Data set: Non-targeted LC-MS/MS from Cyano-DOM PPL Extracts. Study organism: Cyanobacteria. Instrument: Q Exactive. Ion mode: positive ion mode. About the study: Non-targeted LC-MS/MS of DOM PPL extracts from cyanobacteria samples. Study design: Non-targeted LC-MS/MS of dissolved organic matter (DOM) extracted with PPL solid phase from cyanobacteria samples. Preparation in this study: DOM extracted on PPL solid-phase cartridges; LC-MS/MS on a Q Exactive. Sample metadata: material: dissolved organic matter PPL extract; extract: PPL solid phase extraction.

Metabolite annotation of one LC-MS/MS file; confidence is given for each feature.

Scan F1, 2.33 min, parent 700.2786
Peak: 84.0446 / 55 [C4H6NO+], Peak: 98.0604 / 42 [C5H8NO+], Peak: 126.0551 / 350 [C6H8NO2+], Peak: 138.0549 / 999 [C7H8NO2+], Peak: 144.0657 / 165 [C6H10NO3+], Peak: 168.0656 / 422 [C8H10NO3+], Peak: 186.0761 / 409 [C8H12NO4+], Peak: 204.0868 / 917 [C8H14NO5+], Peak: 222.0976 / 92 [C8H16NO6+], Peak: 276.1082 / 128 [C11H18NO7+]
Peak: 479.1876 / 41 [C19H31N2O12+]
Call: Likely formula C27H45N3O18 ([M+H]+, ion C27H46N3O18+). Likely class: Organooxygen compounds.
Candidates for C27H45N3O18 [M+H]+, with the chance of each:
CC(=O)NC1C(O)OC(CO)C(OC2OC(CO)C(OC3OC(CO)C(O)C(O)C3NC(C)=O)C(OC(C)C(=O)O)C2NC(C)=O)C1O: 0.47
something else: 0.53

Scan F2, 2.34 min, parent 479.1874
Peak: 84.0446 / 42 [C4H6NO+], Peak: 98.0604 / 50 [C5H8NO+], Peak: 126.0550 / 269 [C6H8NO2+], Peak: 138.0549 / 999 [C7H8NO2+], Peak: 144.0656 / 225 [C6H10NO3+], Peak: 168.0655 / 371 [C8H10NO3+], Peak: 186.0760 / 343 [C8H12NO4+], Peak: 204.0867 / 564 [C8H14NO5+]
Call: The ion is C19H31N2O12+. Likely class: Organooxygen compounds.

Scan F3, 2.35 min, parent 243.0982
Peak: 69.0336 / 50 [C4H5O+], Peak: 81.0337 / 53 [C5H5O+], Peak: 99.0444 / 155 [C5H7O2+], Peak: 117.0548 / 330 [C5H9O3+], Peak: 127.0503 / 999 [C5H7N2O2+]
Call: Level 2: Thymidine | C10H14N2O5 | [M+H]+ | Cc1cn(C2CC(O)C(CO)O2)c(=O)nc1O. Belongs to Pyrimidine nucleosides.

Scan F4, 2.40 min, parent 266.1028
Peak: 97.0650 / 106 [C6H9O+], Peak: 101.0601 / 41 [C5H9O2+], Peak: 115.0756 / 86 [C6H11O2+], Peak: 125.0598 / 70 [C7H9O2+], Peak: 127.0391 / 194 [C6H7O3+], Peak: 141.0913 / 64 [C8H13O2+], Peak: 143.0705 / 46 [C7H11O3+], Peak: 145.0496 / 304 [C6H9O4+], Peak: 159.1041 / 58, Peak: 167.0704 / 183 [C9H11O3+]
Peak: 178.1229 / 66 [C11H16NO+], Peak: 185.0808 / 234 [C9H13O4+], Peak: 189.0774 / 76, Peak: 195.0651 / 83 [C10H11O4+], Peak: 202.1225 / 127, Peak: 203.0914 / 215, Peak: 213.0762 / 76 [C10H13O5+], Peak: 220.1330 / 88, Peak: 230.1174 / 44, Peak: 231.0876 / 61
Peak: 248.0920 / 999 [C13H14NO4+], Peak: 248.1286 / 118, Peak: 249.0976 / 49, Peak: 266.1029 / 609 [precursor]
Call: Level 4: C13H15NO5 | [M+H]+.

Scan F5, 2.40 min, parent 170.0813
Peak: 55.9347 / 63, Peak: 60.0446 / 255 [C2H6NO+], Peak: 69.0336 / 56 [C4H5O+], Peak: 82.0653 / 617 [C5H8N+], Peak: 83.0493 / 482 [C5H7O+], Peak: 84.0446 / 129 [C4H6NO+], Peak: 86.0602 / 422 [C4H8NO+], Peak: 88.9687 / 80, Peak: 98.0604 / 249 [C5H8NO+], Peak: 100.0760 / 117 [C5H10NO+]
Peak: 110.0604 / 779 [C6H8NO+], Peak: 111.0444 / 517 [C6H7O2+], Peak: 124.0759 / 56 [C7H10NO+], Peak: 125.0599 / 43 [C7H9O2+], Peak: 126.0551 / 46 [C6H8NO2+], Peak: 128.0707 / 999 [C6H10NO2+], Peak: 128.9509 / 868, Peak: 146.9615 / 699, Peak: 146.9816 / 51, Peak: 152.0707 / 350 [C8H10NO2+]
Peak: 170.0811 / 87 [precursor]
Call: The ion is C8H12NO3+.

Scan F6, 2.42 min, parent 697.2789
Peak: 84.0446 / 167 [C4H6NO+], Peak: 98.0604 / 45 [C5H8NO+], Peak: 102.0554 / 65 [C4H8NO2+], Peak: 116.0709 / 74 [C5H10NO2+], Peak: 126.0551 / 588 [C6H8NO2+], Peak: 130.0499 / 50 [C5H8NO3+], Peak: 138.0549 / 999 [C7H8NO2+], Peak: 144.0657 / 243 [C6H10NO3+], Peak: 148.0606 / 536 [C5H10NO4+], Peak: 168.0656 / 398 [C8H10NO3+]
Peak: 186.0761 / 340 [C8H12NO4+], Peak: 204.0868 / 801 [C8H14NO5+], Peak: 222.0976 / 164 [C8H16NO6+], Peak: 291.1190 / 208, Peak: 301.1398 / 117 [C13H21N2O6+], Peak: 329.1349 / 201, Peak: 476.1871 / 152 [C19H30N3O11+]
Call: Likely formula C27H44N4O17 ([M+H]+, ion C27H45N4O17+).
Candidates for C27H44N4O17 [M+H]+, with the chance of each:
(NAG)(NAM)-Ae, CC(=O)NC1C(OC2C(CO)OC(O)C(NC(C)=O)C2OC(C)C(=O)NC(C)C(=O)NC(CCC(=O)O)C(=O)O)OC(CO)C(O)C1O: 0.36
something else: 0.64

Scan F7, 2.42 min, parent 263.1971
Peak: 72.0445 / 54 [C3H6NO+], Peak: 98.0968 / 116 [C6H12N+], Peak: 130.0864 / 496 [C6H12NO2+], Peak: 156.1385 / 236 [C9H18NO+], Peak: 174.1489 / 999 [C9H20NO2+], Peak: 263.1971 / 419 [precursor]
Call: Likely formula C12H26N2O4 ([M+H]+, ion C12H27N2O4+).

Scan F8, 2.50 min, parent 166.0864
Peak: 60.0810 / 74, Peak: 107.0495 / 286 [C7H7O+], Peak: 120.0810 / 133 [C8H10N+], Peak: 124.0758 / 41 [C7H10NO+], Peak: 138.0912 / 133 [C8H12NO+], Peak: 142.9669 / 40, Peak: 148.0752 / 144 [C9H10NO+], Peak: 166.0861 / 999 [precursor]
Call: The ion is C9H12NO2+.

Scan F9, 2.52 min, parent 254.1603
Peak: 59.0494 / 82 [C3H7O+], Peak: 85.0286 / 193 [C4H5O2+], Peak: 87.0443 / 999 [C4H7O2+], Peak: 89.0598 / 74 [C4H9O2+], Peak: 103.0393 / 141 [C4H7O3+], Peak: 111.0445 / 49 [C6H7O2+], Peak: 113.0599 / 42 [C6H9O2+], Peak: 131.0704 / 102 [C6H11O3+], Peak: 139.0626 / 53, Peak: 140.0705 / 370
Peak: 152.0710 / 79 [C8H10NO2+], Peak: 161.0805 / 97 [C7H13O4+], Peak: 163.0966 / 297 [C7H15O4+], Peak: 191.0914 / 126 [C8H15O5+], Peak: 209.1022 / 513 [C8H17O6+], Peak: 219.1232 / 100 [C10H19O5+], Peak: 236.0927 / 42, Peak: 236.1288 / 122, Peak: 236.1652 / 41
Call: The ion is C10H24NO6+.

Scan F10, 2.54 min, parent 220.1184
Peak: 72.0444 / 83 [C3H6NO+], Peak: 85.0649 / 65 [C5H9O+], Peak: 90.0552 / 999 [C3H8NO2+], Peak: 98.0239 / 85 [C4H4NO2+], Peak: 103.0757 / 85 [C5H11O2+], Peak: 116.0344 / 147 [C4H6NO3+], Peak: 124.0758 / 92 [C7H10NO+], Peak: 126.1152 / 56, Peak: 142.0863 / 58 [C7H12NO2+], Peak: 184.0967 / 236 [C9H14NO3+]
Peak: 202.1071 / 353 [C9H16NO4+], Peak: 220.1177 / 528 [precursor]
Call: [M+H]+ of pantothenic acid (C9H17NO5); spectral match. CC(C)(CO)C(O)C(=O)NCCC(=O)O. Class: Organooxygen compounds.

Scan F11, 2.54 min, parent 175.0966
Peak: 83.0856 / 60 [C6H11+], Peak: 93.0702 / 83 [C7H9+], Peak: 95.0858 / 110 [C7H11+], Peak: 97.0651 / 999 [C6H9O+], Peak: 103.0393 / 65 [C4H7O3+], Peak: 111.0807 / 392 [C7H11O+], Peak: 139.0752 / 127 [C8H11O2+]
Call: Likely formula C8H14O4 ([M+H]+, ion C8H15O4+).

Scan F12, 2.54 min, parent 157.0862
Peak: 69.0699 / 46 [C5H9+], Peak: 83.0856 / 109 [C6H11+], Peak: 93.0702 / 139 [C7H9+], Peak: 95.0858 / 131 [C7H11+], Peak: 97.0651 / 999 [C6H9O+], Peak: 111.0807 / 471 [C7H11O+], Peak: 139.0752 / 92 [C8H11O2+]
Call: The ion is C8H13O3+. Likely class: Lactones.

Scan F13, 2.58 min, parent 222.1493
Peak: 58.0654 / 48 [C3H8N+], Peak: 162.1277 / 314 [C11H16N+], Peak: 163.0753 / 104 [C10H11O2+], Peak: 164.1070 / 314 [C10H14NO+], Peak: 178.1226 / 41 [C11H16NO+], Peak: 204.1384 / 999 [C13H18NO+], Peak: 222.1489 / 448 [precursor]
Call: The ion is C13H20NO2+.

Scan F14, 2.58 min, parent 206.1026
Peak: 101.0601 / 70 [C5H9O2+], Peak: 103.0394 / 62 [C4H7O3+], Peak: 111.0443 / 204 [C6H7O2+], Peak: 125.0598 / 244 [C7H9O2+], Peak: 135.0440 / 91 [C8H7O2+], Peak: 143.0704 / 103 [C7H11O3+], Peak: 147.0805 / 94, Peak: 153.0547 / 153 [C8H9O3+], Peak: 161.0809 / 93 [C7H13O4+], Peak: 171.0651 / 999 [C8H11O4+]
Peak: 189.0756 / 342 [C8H13O5+]
Call: Likely formula C8H12O5 ([M+NH4]+, ion C8H16NO5+).

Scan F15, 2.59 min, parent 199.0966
Peak: 67.0543 / 43 [C5H7+], Peak: 93.0701 / 152 [C7H9+], Peak: 95.0858 / 41 [C7H11+], Peak: 97.0651 / 408 [C6H9O+], Peak: 107.0858 / 269 [C8H11+], Peak: 109.0651 / 44 [C7H9O+], Peak: 109.1015 / 189 [C8H13+], Peak: 111.0807 / 940 [C7H11O+], Peak: 121.0649 / 278 [C8H9O+], Peak: 123.0806 / 46
Peak: 125.0598 / 53, Peak: 125.0961 / 246 [C8H13O+], Peak: 135.0804 / 293 [C9H11O+], Peak: 137.0960 / 150 [C9H13O+], Peak: 139.0752 / 999 [C8H11O2+], Peak: 153.0910 / 377 [C9H13O2+], Peak: 163.0753 / 98 [C10H11O2+], Peak: 181.0857 / 357 [C10H13O3+], Peak: 199.0960 / 189 [precursor]
Call: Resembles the [M+H]+ spectrum of Hydroxyphenyllactic acid (O=C(O)C(O)Cc1ccc(O)cc1, m/z 183.0652); the precursor differs by +CH4. Formula C10H14O4, [M+H]+. The scaffold is a hypothesis.

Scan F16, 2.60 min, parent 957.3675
Peak: 84.0445 / 48 [C4H6NO+], Peak: 126.0550 / 313 [C6H8NO2+], Peak: 138.0549 / 942 [C7H8NO2+], Peak: 144.0656 / 140 [C6H10NO3+], Peak: 168.0655 / 408 [C8H10NO3+], Peak: 186.0760 / 395 [C8H12NO4+], Peak: 204.0867 / 999 [C8H14NO5+], Peak: 222.0975 / 138 [C8H16NO6+], Peak: 276.1080 / 141 [C11H18NO7+], Peak: 479.1868 / 161
Call: The ion is C38H61N4O24+. Likely class: Organooxygen compounds.
Candidates, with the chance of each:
CC(=O)NC1C(OC2C(CO)OC(OC3C(CO)OC(OC4C5COC(O5)C(NC(C)=O)C4OC(C)C(=O)O)C(NC(C)=O)C3O)C(NC(C)=O)C2OC(C)C(=O)O)OC(CO)C(O)C1O as [M+H]+: 0.27
opyranose, CC(=O)NC1C(OC2C(CO)OC(OC3C(CO)OC(OC4C(CO)OC(O)C(NC(C)=O)C4OC(C)C(=O)O)C(NC(C)=O)C3O)C(NC(C)=O)C2OC(C)C(=O)O)OC(CO)C(O)C1O as [M+H-H2O]+: 0.11
CC(=O)NC1C(O)OC(CO)C(OC2OC(CO)C(OC3OC(CO)C(OC4OC(CO)C(O)C(OC(C)C(=O)O)C4NC(C)=O)C(O)C3NC(C)=O)C(OC(C)C(=O)O)C2NC(C)=O)C1O as [M+H-H2O]+: 0.08
something else: 0.54

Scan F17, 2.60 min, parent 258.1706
Peak: 58.0654 / 625 [C3H8N+], Peak: 81.0701 / 46 [C6H9+], Peak: 84.0810 / 41 [C5H10N+], Peak: 123.1170 / 214 [C9H15+], Peak: 140.1433 / 35 [C9H18N+], Peak: 258.1703 / 999 [precursor]
Call: Likely formula C13H23NO4 ([M+H]+, ion C13H24NO4+).
Candidates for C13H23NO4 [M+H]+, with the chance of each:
4-oxo-4-(2,2,6,6-tetramethylpiperidin-4-yl)oxybutanoic acid, CC1(C)CC(OC(=O)CCC(=O)O)CC(C)(C)N1: 0.39
COC(=O)CC(=O)OC1CC(C)(C)NC(C)(C)C1: 0.07
something else: 0.54

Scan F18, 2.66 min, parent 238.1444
Peak: 73.0285 / 36 [C3H5O2+], Peak: 74.0964 / 36 [C4H12N+], Peak: 85.0286 / 35 [C4H5O2+], Peak: 88.0395 / 136 [C3H6NO2+], Peak: 89.0599 / 57, Peak: 97.0652 / 47 [C6H9O+], Peak: 103.0395 / 106 [C4H7O3+], Peak: 121.0889 / 130 [C8H11N+•], Peak: 124.0760 / 62 [C7H10NO+], Peak: 128.1073 / 34 [C7H14NO+]
Peak: 133.0649 / 63 [C9H9O+], Peak: 133.0860 / 34, Peak: 136.0752 / 52 [C8H10NO+], Peak: 138.0915 / 38 [C8H12NO+], Peak: 150.0916 / 42 [C9H12NO+], Peak: 160.1121 / 95 [C11H14N+], Peak: 164.1070 / 89 [C10H14NO+], Peak: 178.1227 / 359 [C11H16NO+], Peak: 179.0705 / 56 [C10H11O3+], Peak: 180.1017 / 136 [C10H14NO2+]
Peak: 192.1016 / 90 [C11H14NO2+], Peak: 192.1394 / 49 [C12H18NO+], Peak: 195.1231 / 35, Peak: 202.1228 / 34 [C13H16NO+], Peak: 203.0551 / 38, Peak: 220.1008 / 60, Peak: 220.1335 / 579 [C13H18NO2+], Peak: 238.1445 / 999 [precursor]
Call: Likely formula C13H19NO3 ([M+H]+, ion C13H20NO3+).
Candidates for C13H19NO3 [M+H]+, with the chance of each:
Angustimaline, CC(=O)C1=COCC2C1CC1C(O)CC2N1C: 0.07
CC1OCC2C(CC3C(=O)CC2N3C)C1C=O: 0.05
something else: 0.88

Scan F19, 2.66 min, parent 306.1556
Peak: 97.0652 / 52 [C6H9O+], Peak: 115.0757 / 103 [C6H11O2+], Peak: 137.0961 / 58 [C9H13O+], Peak: 139.0754 / 82 [C8H11O2+], Peak: 143.0706 / 62 [C7H11O3+], Peak: 167.0702 / 43 [C9H11O3+], Peak: 179.1067 / 78 [C11H15O2+], Peak: 185.0809 / 999 [C9H13O4+], Peak: 207.1017 / 67 [C12H15O3+], Peak: 225.1124 / 182 [C12H17O4+]
Peak: 243.1230 / 279 [C12H19O5+], Peak: 289.1280 / 56 [C13H21O7+], Peak: 306.1574 / 74 [precursor]
Call: Likely formula C13H20O7 ([M+NH4]+, ion C13H24NO7+).

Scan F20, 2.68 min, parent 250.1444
Peak: 109.0651 / 16 [C7H9O+], Peak: 113.0600 / 17 [C6H9O2+], Peak: 121.0888 / 72 [C8H11N+•], Peak: 127.0391 / 26 [C6H7O3+], Peak: 127.0754 / 22 [C7H11O2+], Peak: 129.0547 / 143 [C6H9O3+], Peak: 131.0854 / 16 [C10H11+], Peak: 155.0703 / 16 [C8H11O3+], Peak: 160.1119 / 17 [C11H14N+], Peak: 162.1277 / 123 [C11H16N+]
Peak: 164.1071 / 15 [C10H14NO+], Peak: 169.0860 / 43 [C9H13O3+], Peak: 171.0652 / 16, Peak: 186.1276 / 25 [C13H16N+], Peak: 187.0964 / 70, Peak: 197.0808 / 37, Peak: 204.1384 / 369 [C13H18NO+], Peak: 214.1227 / 43 [C14H16NO+], Peak: 215.0917 / 36, Peak: 232.1339 / 126 [C14H18NO2+]
Peak: 233.1022 / 27, Peak: 250.1441 / 999 [precursor]
Call: The ion is C14H20NO3+.

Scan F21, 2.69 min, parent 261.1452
Peak: 62.0602 / 805 [C2H8NO+], Peak: 72.0808 / 970 [C4H10N+], Peak: 97.0652 / 46 [C6H9O+], Peak: 99.0443 / 49 [C5H7O2+], Peak: 101.0237 / 158 [C4H5O3+], Peak: 109.0651 / 51 [C7H9O+], Peak: 139.0753 / 72 [C8H11O2+], Peak: 154.0863 / 89 [C8H12NO2+], Peak: 172.0968 / 999 [C8H14NO3+], Peak: 185.0809 / 225 [C9H13O4+]
Peak: 200.0916 / 332 [C9H14NO4+], Peak: 243.1362 / 40
Call: Likely formula C11H20N2O5 ([M+H]+, ion C11H21N2O5+). Likely class: Carboxylic acids and derivatives.

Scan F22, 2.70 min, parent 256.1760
Peak: 89.0599 / 999 [C4H9O2+], Peak: 133.0859 / 596 [C6H13O3+], Peak: 151.0965 / 54 [C6H15O4+], Peak: 177.1120 / 98 [C8H17O4+], Peak: 239.1489 / 770 [C10H23O6+]
Call: pentaethylene glycol, OCCOCCOCCOCCOCCO; C10H22O6, [M+NH4]+. No standard was run. Likely class: Organooxygen compounds.
Candidates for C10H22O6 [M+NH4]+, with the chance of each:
pentaethylene glycol, OCCOCCOCCOCCOCCO: 0.91
something else: 0.09
